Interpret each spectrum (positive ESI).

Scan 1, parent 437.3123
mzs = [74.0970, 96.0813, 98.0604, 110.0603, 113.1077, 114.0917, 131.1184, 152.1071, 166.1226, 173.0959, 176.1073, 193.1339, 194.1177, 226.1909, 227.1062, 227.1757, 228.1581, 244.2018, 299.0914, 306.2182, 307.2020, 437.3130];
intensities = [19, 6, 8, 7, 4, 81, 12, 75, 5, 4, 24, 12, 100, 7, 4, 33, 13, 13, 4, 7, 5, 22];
Best ion formula, uncertain: C23H41N4O4+. (p = 0.87). tR 3.7 min.
Annotated peaks: m/z 437.3130 C23H41N4O4+ (precursor) | m/z 307.2020 C17H27N2O3+ | m/z 306.2182 C17H28N3O2+ | m/z 244.2018 C12H26N3O2+ | m/z 227.1757 C12H23N2O2+ | m/z 194.1177 C11H16NO2+ | m/z 193.1339 C11H17N2O+ | m/z 176.1073 C11H14NO+ | m/z 166.1226 C10H16NO+ | m/z 152.1071 C9H14NO+ | m/z 131.1184 C6H15N2O+ | m/z 114.0917 C6H12NO+ | m/z 110.0603 C6H8NO+ | m/z 98.0604 C5H8NO+ | m/z 96.0813 C6H10N+ | m/z 74.0970 C4H12N+

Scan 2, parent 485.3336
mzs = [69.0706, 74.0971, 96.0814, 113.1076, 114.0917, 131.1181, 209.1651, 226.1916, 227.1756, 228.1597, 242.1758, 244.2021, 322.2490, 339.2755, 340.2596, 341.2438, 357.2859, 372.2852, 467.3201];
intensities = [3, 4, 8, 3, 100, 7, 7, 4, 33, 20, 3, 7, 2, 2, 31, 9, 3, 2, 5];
Ion C24H45N4O6+, likely [M+H]+ of C24H44N4O6; structure open. Likely class: Carboxylic acids and derivatives. (p = 0.92). tR 3.7 min.
Annotated peaks: m/z 341.2438 C18H33N2O4+ | m/z 340.2596 C18H34N3O3+ | m/z 244.2021 C12H26N3O2+ | m/z 228.1597 C12H22NO3+ | m/z 227.1756 C12H23N2O2+ | m/z 226.1916 C12H24N3O+ | m/z 209.1651 C12H21N2O+ | m/z 131.1181 C6H15N2O+ | m/z 114.0917 C6H12NO+ | m/z 96.0814 C6H10N+ | m/z 74.0971 C4H12N+

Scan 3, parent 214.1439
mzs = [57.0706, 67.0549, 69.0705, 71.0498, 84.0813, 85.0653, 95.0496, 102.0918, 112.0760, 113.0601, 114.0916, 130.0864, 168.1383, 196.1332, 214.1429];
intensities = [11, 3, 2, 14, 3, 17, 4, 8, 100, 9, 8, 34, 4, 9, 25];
The ion is C11H20NO3+. (p = 1.00). tR 3.7 min.
Annotated peaks: m/z 214.1429 C11H20NO3+ (precursor) | m/z 196.1332 C11H18NO2+ loss of H2O | m/z 168.1383 C10H18NO+ loss of CH2O2 | m/z 130.0864 C6H12NO2+ loss of C5H8O | m/z 114.0916 C6H12NO+ | m/z 113.0601 C6H9O2+ | m/z 112.0760 C6H10NO+ | m/z 102.0918 C5H12NO+ | m/z 95.0496 C6H7O+ | m/z 85.0653 C5H9O+ | m/z 71.0498 C4H7O+ | m/z 57.0706 C4H9+

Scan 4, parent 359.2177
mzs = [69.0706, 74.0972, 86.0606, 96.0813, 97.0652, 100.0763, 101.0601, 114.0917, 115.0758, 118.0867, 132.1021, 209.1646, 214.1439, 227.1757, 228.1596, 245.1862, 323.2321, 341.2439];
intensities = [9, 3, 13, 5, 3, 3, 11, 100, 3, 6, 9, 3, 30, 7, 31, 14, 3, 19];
Ion C17H31N2O6+, likely [M+H]+ of C17H30N2O6; structure open. Likely class: Carboxylic acids and derivatives. (p = 0.97). tR 3.7 min.
Annotated peaks: m/z 245.1862 C12H25N2O3+ | m/z 228.1596 C12H22NO3+ | m/z 227.1757 C12H23N2O2+ | m/z 214.1439 C11H20NO3+ | m/z 132.1021 C6H14NO2+ | m/z 118.0867 C5H12NO2+ | m/z 114.0917 C6H12NO+ | m/z 101.0601 C5H9O2+ | m/z 96.0813 C6H10N+ | m/z 86.0606 C4H8NO+ | m/z 69.0706 C5H9+

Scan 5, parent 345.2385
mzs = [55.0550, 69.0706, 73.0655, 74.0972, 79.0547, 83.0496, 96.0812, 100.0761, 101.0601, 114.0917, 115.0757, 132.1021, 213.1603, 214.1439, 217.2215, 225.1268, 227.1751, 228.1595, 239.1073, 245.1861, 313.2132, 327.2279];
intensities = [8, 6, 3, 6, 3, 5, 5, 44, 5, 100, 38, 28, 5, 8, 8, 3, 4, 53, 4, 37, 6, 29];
Ion C17H33N2O5+, likely [M+H]+ of C17H32N2O5; structure open. Likely class: Fatty Acyls. (p = 0.95). tR 3.7 min.
Annotated peaks: m/z 327.2279 C17H31N2O4+ loss of H2O | m/z 313.2132 C16H29N2O4+ loss of CH4O | m/z 245.1861 C12H25N2O3+ | m/z 228.1595 C12H22NO3+ | m/z 227.1751 C12H23N2O2+ | m/z 214.1439 C11H20NO3+ | m/z 213.1603 C11H21N2O2+ | m/z 132.1021 C6H14NO2+ | m/z 115.0757 C6H11O2+ | m/z 114.0917 C6H12NO+ | m/z 101.0601 C5H9O2+ | m/z 100.0761 C5H10NO+ | m/z 96.0812 C6H10N+ | m/z 83.0496 C5H7O+ | m/z 74.0972 C4H12N+ | m/z 69.0706 C5H9+ | m/z 55.0550 C4H7+

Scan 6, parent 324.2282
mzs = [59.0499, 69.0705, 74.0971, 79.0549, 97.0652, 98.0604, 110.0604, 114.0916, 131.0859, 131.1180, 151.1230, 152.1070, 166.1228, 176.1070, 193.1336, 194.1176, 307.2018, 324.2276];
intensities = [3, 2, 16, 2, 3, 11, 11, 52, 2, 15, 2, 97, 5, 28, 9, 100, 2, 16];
The ion is C17H30N3O3+. (p = 1.00). tR 3.7 min.
Annotated peaks: m/z 324.2276 C17H30N3O3+ (precursor) | m/z 194.1176 C11H16NO2+ | m/z 193.1336 C11H17N2O+ | m/z 176.1070 C11H14NO+ | m/z 166.1228 C10H16NO+ | m/z 152.1070 C9H14NO+ | m/z 131.1180 C6H15N2O+ | m/z 114.0916 C6H12NO+ | m/z 110.0604 C6H8NO+ | m/z 98.0604 C5H8NO+ | m/z 74.0971 C4H12N+

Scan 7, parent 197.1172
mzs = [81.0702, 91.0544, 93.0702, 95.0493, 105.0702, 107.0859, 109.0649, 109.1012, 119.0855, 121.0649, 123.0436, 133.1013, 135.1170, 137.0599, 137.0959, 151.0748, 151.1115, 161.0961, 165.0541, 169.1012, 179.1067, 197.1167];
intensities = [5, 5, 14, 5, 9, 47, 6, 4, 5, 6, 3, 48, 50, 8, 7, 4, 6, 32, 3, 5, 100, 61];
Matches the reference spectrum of Loliolide. Formula C11H16O3, ion [M+H]+, structure CC1(C)CC(O)CC2(C)OC(=O)C=C12. Belongs to Benzofurans. tR 3.8 min.
Annotated peaks: m/z 197.1167 C11H17O3+ (precursor) | m/z 179.1067 C11H15O2+ loss of H2O | m/z 161.0961 C11H13O+ loss of 2 H2O | m/z 151.1115 C10H15O+ loss of CH2O2 | m/z 137.0959 C9H13O+ loss of C2H4O2 | m/z 137.0599 C8H9O2+ loss of C3H8O | m/z 135.1170 C10H15+ loss of CH2O3 | m/z 133.1013 C10H13+ loss of CH2O2 + H2O | m/z 123.0436 C7H7O2+ loss of C4H10O | m/z 121.0649 C8H9O+ loss of C3H8O2 | m/z 119.0855 C9H11+ loss of C2H6O3 | m/z 109.1012 C8H13+ loss of C3H4O3 | m/z 109.0649 C7H9O+ loss of C4H8O2 | m/z 107.0859 C8H11+ loss of C3H6O3 | m/z 105.0702 C8H9+ loss of C3H8O3 | m/z 95.0493 C6H7O+ | m/z 93.0702 C7H9+ | m/z 91.0544 C7H7+ | m/z 81.0702 C6H9+

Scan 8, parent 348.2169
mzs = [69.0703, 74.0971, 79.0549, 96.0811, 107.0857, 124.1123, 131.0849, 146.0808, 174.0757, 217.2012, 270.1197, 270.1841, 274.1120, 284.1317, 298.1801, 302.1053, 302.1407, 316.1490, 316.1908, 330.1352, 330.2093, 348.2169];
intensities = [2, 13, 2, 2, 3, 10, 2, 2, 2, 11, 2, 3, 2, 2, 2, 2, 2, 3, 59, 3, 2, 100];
The ion is C20H30NO4+. (p = 1.00). tR 3.8 min.
Annotated peaks: m/z 348.2169 C20H30NO4+ (precursor) | m/z 316.1908 C19H26NO3+ loss of CH4O | m/z 124.1123 C8H14N+ | m/z 107.0857 C8H11+ | m/z 74.0971 C4H12N+ | m/z 69.0703 C5H9+

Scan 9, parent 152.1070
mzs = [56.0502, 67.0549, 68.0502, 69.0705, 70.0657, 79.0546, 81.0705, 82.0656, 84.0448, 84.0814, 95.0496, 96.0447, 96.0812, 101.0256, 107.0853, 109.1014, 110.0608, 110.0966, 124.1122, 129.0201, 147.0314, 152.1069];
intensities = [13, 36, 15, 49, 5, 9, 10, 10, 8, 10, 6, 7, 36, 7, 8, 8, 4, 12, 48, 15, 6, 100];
The ion is C9H14NO+. (p = 1.00). tR 3.8 min.
Annotated peaks: m/z 152.1069 C9H14NO+ (precursor) | m/z 124.1122 C8H14N+ loss of CO | m/z 110.0966 C7H12N+ loss of C2H2O | m/z 110.0608 C6H8NO+ loss of C3H6 | m/z 109.1014 C8H13+ loss of HNCO | m/z 107.0853 C8H11+ loss of CH3NO | m/z 96.0812 C6H10N+ loss of C3H4O | m/z 96.0447 C5H6NO+ loss of C4H8 | m/z 95.0496 C6H7O+ loss of C3H7N | m/z 84.0814 C5H10N+ loss of C4H4O | m/z 84.0448 C4H6NO+ loss of C5H8 | m/z 82.0656 C5H8N+ loss of C4H6O | m/z 81.0705 C6H9+ loss of C3H5NO | m/z 79.0546 C6H7+ loss of C3H7NO | m/z 70.0657 C4H8N+ loss of C5H6O | m/z 69.0705 C5H9+ loss of C4H5NO | m/z 68.0502 C4H6N+ loss of C5H8O | m/z 67.0549 C5H7+ loss of C4H7NO | m/z 56.0502 C3H6N+ loss of C6H8O

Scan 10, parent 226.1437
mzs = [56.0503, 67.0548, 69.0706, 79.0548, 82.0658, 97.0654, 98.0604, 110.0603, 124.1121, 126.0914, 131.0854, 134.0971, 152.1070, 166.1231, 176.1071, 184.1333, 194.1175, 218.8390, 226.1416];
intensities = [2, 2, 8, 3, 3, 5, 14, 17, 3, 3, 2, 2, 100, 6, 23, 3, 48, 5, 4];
The ion is C12H20NO3+. (p = 1.00). tR 3.8 min.
Annotated peaks: m/z 194.1175 C11H16NO2+ loss of CH4O | m/z 176.1071 C11H14NO+ loss of CH6O2 | m/z 166.1231 C10H16NO+ loss of C2H4O2 | m/z 152.1070 C9H14NO+ loss of C3H6O2 | m/z 110.0603 C6H8NO+ | m/z 98.0604 C5H8NO+ | m/z 97.0654 C6H9O+ | m/z 69.0706 C5H9+

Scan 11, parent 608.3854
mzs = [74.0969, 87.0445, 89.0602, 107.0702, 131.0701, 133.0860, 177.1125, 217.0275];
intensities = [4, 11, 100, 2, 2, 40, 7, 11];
[M+NH4]+ of C26H54O14: HO-PEG13-OH, OCCOCCOCCOCCOCCOCCOCCOCCOCCOCCOCCOCCOCCO. Likely class: Organooxygen compounds. (p = 0.96). tR 3.9 min.
Annotated peaks: m/z 177.1125 C8H17O4+ (piece *CCOCCOCCOCCO) | m/z 133.0860 C6H13O3+ (piece *CCOCCOCCO) | m/z 89.0602 C4H9O2+ (piece *CCOCCO) | m/z 87.0445 C4H7O2+
Structure candidates for C26H54O14 [M+NH4]+, most likely first: 0.96 HO-PEG13-OH, OCCOCCOCCOCCOCCOCCOCCOCCOCCOCCOCCOCCOCCO | 0.04 other

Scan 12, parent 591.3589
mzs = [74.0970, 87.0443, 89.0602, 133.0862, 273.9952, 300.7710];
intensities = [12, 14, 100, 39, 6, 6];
[M+H]+ of C26H54O14: HO-PEG13-OH, OCCOCCOCCOCCOCCOCCOCCOCCOCCOCCOCCOCCOCCO. Likely class: Organooxygen compounds. (p = 0.95). tR 3.9 min.
Annotated peaks: m/z 133.0862 C6H13O3+ (piece *CCOCCOCCO) | m/z 89.0602 C4H9O2+ (piece *CCOCCO) | m/z 87.0443 C4H7O2+
Structure candidates for C26H54O14 [M+H]+, most likely first: 0.95 HO-PEG13-OH, OCCOCCOCCOCCOCCOCCOCCOCCOCCOCCOCCOCCOCCO | 0.05 other

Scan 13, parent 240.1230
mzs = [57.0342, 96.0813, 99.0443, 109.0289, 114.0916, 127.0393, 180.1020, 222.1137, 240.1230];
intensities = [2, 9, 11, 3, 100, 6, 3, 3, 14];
The ion is C12H18NO4+. (p = 1.00). tR 3.9 min.
Annotated peaks: m/z 240.1230 C12H18NO4+ (precursor) | m/z 127.0393 C6H7O3+ | m/z 114.0916 C6H12NO+ | m/z 99.0443 C5H7O2+ | m/z 96.0813 C6H10N+

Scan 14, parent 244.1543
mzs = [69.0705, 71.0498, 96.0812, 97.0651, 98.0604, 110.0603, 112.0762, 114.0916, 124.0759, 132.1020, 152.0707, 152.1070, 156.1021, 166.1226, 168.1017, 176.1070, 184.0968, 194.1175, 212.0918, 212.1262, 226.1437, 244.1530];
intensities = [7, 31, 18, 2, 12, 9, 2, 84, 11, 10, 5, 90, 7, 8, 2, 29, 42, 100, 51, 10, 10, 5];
The ion is C12H22NO4+. Likely class: Fatty Acyls. (p = 1.00). tR 3.9 min.
Annotated peaks: m/z 244.1530 C12H22NO4+ (precursor) | m/z 226.1437 C12H20NO3+ loss of H2O | m/z 194.1175 C11H16NO2+ loss of CH6O2 | m/z 184.0968 C9H14NO3+ loss of C3H8O | m/z 176.1070 C11H14NO+ loss of CH8O3 | m/z 166.1226 C10H16NO+ loss of C2H6O3 | m/z 156.1021 C8H14NO2+ loss of C4H8O2 | m/z 152.1070 C9H14NO+ loss of C3H8O3 | m/z 132.1020 C6H14NO2+ | m/z 124.0759 C7H10NO+ | m/z 114.0916 C6H12NO+ | m/z 110.0603 C6H8NO+ | m/z 98.0604 C5H8NO+ | m/z 96.0812 C6H10N+ | m/z 71.0498 C4H7O+ | m/z 69.0705 C5H9+

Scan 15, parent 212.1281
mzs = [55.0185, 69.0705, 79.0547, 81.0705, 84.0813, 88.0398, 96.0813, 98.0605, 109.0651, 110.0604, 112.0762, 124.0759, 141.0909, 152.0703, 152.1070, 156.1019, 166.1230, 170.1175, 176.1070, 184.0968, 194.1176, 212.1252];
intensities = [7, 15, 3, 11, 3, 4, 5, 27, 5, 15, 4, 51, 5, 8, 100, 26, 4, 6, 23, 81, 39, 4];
The ion is C11H18NO3+. (p = 1.00). tR 3.9 min.
Annotated peaks: m/z 194.1176 C11H16NO2+ loss of H2O | m/z 184.0968 C9H14NO3+ loss of C2H4 | m/z 176.1070 C11H14NO+ loss of 2 H2O | m/z 170.1175 C9H16NO2+ loss of C2H2O | m/z 166.1230 C10H16NO+ loss of CH2O2 | m/z 156.1019 C8H14NO2+ loss of C3H4O | m/z 152.1070 C9H14NO+ loss of C2H4O2 | m/z 152.0703 C8H10NO2+ loss of C3H8O | m/z 141.0909 C8H13O2+ loss of C3H5NO | m/z 124.0759 C7H10NO+ loss of C4H8O2 | m/z 110.0604 C6H8NO+ | m/z 109.0651 C7H9O+ | m/z 98.0605 C5H8NO+ | m/z 96.0813 C6H10N+ | m/z 81.0705 C6H9+ | m/z 69.0705 C5H9+ | m/z 55.0185 C3H3O+

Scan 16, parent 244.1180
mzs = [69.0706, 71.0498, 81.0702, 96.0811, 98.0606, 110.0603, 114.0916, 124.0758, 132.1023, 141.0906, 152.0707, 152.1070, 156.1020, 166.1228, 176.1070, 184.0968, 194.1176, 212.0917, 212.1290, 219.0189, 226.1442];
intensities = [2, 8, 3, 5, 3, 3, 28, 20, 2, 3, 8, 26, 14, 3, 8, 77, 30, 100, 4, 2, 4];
Ion C11H18NO5+, likely [M+H]+ of C11H17NO5; structure open. Likely class: Carboxylic acids and derivatives. (p = 0.93). tR 4.0 min.
Annotated peaks: m/z 212.0917 C10H14NO4+ loss of CH4O | m/z 184.0968 C9H14NO3+ loss of C2H4O2 | m/z 156.1020 C8H14NO2+ loss of C3H4O3 | m/z 152.1070 C9H14NO+ loss of C2H4O4 | m/z 152.0707 C8H10NO2+ loss of C3H8O3 | m/z 124.0758 C7H10NO+ | m/z 114.0916 C6H12NO+ | m/z 96.0811 C6H10N+ | m/z 71.0498 C4H7O+

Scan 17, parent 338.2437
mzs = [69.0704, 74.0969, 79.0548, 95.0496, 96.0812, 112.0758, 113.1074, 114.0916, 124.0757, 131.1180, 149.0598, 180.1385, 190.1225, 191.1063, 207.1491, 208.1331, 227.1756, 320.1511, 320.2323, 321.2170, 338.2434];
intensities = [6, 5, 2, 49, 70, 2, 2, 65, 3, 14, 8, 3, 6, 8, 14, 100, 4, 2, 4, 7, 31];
The ion is C18H32N3O3+. (p = 1.00). tR 4.0 min.
Annotated peaks: m/z 338.2434 C18H32N3O3+ (precursor) | m/z 208.1331 C12H18NO2+ | m/z 207.1491 C12H19N2O+ | m/z 191.1063 C12H15O2+ | m/z 190.1225 C12H16NO+ | m/z 149.0598 C9H9O2+ | m/z 131.1180 C6H15N2O+ | m/z 114.0916 C6H12NO+ | m/z 96.0812 C6H10N+ | m/z 95.0496 C6H7O+ | m/z 74.0969 C4H12N+ | m/z 69.0704 C5H9+

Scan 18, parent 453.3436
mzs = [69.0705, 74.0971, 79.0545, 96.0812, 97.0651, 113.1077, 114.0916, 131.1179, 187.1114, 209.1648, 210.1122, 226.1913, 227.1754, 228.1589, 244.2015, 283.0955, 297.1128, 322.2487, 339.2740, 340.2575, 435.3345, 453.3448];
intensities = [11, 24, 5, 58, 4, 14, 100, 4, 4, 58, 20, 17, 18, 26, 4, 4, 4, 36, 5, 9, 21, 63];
The ion is C24H45N4O4+. Likely class: Lactams. (p = 0.99). tR 4.0 min.
Annotated peaks: m/z 453.3448 C24H45N4O4+ (precursor) | m/z 435.3345 C24H43N4O3+ loss of H2O | m/z 227.1754 C12H23N2O2+ | m/z 226.1913 C12H24N3O+ | m/z 210.1122 C11H16NO3+ | m/z 209.1648 C12H21N2O+ | m/z 114.0916 C6H12NO+ | m/z 113.1077 C6H13N2+ | m/z 96.0812 C6H10N+ | m/z 79.0545 C6H7+ | m/z 74.0971 C4H12N+ | m/z 69.0705 C5H9+

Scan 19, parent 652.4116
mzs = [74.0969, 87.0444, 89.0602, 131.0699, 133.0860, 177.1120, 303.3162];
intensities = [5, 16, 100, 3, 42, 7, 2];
Level 3: C28H58O15 | [M+NH4]+ | HO-PEG14-OH or isomer | OCCOCCOCCOCCOCCOCCOCCOCCOCCOCCOCCOCCOCCOCCO. tR 4.0 min.
Annotated peaks: m/z 177.1120 C8H17O4+ | m/z 133.0860 C6H13O3+ | m/z 131.0699 C6H11O3+ | m/z 89.0602 C4H9O2+ | m/z 87.0444 C4H7O2+

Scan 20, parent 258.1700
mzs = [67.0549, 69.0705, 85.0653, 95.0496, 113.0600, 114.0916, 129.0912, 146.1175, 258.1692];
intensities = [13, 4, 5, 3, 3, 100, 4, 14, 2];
The ion is C13H24NO4+. Likely class: Fatty Acyls. (p = 1.00). tR 4.2 min.
Annotated peaks: m/z 258.1692 C13H24NO4+ (precursor) | m/z 146.1175 C7H16NO2+ | m/z 129.0912 C7H13O2+ | m/z 114.0916 C6H12NO+ | m/z 85.0653 C5H9O+ | m/z 67.0549 C5H7+

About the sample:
Source given for the study: environmental samples
MS platform: Q Exactive
Setting: CTD cast seawater
Method: LC-MS/MS positive mode, Q Exactive
Material: seawater dissolved organic matter (PPL extract)
Project: LC-MS/MS based (pos mode) non-targeted Metabolomics from PPL solid-extracted DOM from EXPORTS ReRun
Tags: dom, EXPORTS, Marine Metabolomics
